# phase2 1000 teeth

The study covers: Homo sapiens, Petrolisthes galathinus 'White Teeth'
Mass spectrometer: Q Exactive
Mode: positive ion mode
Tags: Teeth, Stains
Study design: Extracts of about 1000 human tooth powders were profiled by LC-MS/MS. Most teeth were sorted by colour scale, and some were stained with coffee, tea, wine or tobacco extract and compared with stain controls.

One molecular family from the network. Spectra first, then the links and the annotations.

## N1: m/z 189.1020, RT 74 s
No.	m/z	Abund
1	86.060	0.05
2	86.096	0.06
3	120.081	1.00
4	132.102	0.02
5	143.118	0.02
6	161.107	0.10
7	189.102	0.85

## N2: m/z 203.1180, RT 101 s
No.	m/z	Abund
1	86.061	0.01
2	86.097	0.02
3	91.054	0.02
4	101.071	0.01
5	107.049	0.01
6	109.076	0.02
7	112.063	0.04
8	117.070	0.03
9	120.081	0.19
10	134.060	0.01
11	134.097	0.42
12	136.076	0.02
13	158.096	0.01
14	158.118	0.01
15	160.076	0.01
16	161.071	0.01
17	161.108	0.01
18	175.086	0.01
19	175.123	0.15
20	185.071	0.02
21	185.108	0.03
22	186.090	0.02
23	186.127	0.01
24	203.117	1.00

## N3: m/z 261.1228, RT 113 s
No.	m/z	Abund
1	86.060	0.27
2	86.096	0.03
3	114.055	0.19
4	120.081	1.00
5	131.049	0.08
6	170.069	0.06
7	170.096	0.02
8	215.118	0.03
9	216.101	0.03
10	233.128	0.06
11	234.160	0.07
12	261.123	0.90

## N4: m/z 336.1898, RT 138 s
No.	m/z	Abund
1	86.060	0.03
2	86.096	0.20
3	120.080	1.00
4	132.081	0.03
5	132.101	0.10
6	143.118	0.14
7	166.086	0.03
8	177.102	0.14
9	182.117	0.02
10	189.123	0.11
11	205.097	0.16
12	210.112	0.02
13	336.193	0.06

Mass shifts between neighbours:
N1 to N3: +72.021, +C3H4O2
N1 to N4: +147.088, +C6H13NO3
N1 to N2: +14.016, +CH2

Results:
N3: Level 3: C14H16N2O3 | [M+H]+ | cyclo(Phe-4-Hyp) or isomer | O=C1NC(Cc2ccccc2)C(=O)N2CC(O)CC12 Ambiguous: cyclo(-L-Phe-D-6-Hyp) (O=C1C(Cc2ccccc2)NC(=O)C2(O)CCCN12) fits too. Compound class: Organic acids and derivatives / Carboxylic acids and derivatives.
N1: Assigned ions: 161.107 C10H13N2+, 120.081 C8H10N+. The ion is C11H13N2O+. Estimated probability 1.00.
N4: C17H26N3O4+; most likely C17H25N3O4 as [M+H]+. No structure assigned.
N2: Peaks explained: 185.108 C12H13N2+, 175.123 C11H15N2+, 134.097 C9H12N+, 120.081 C8H10N+. The ion is C12H15N2O+. Estimated probability 0.99.
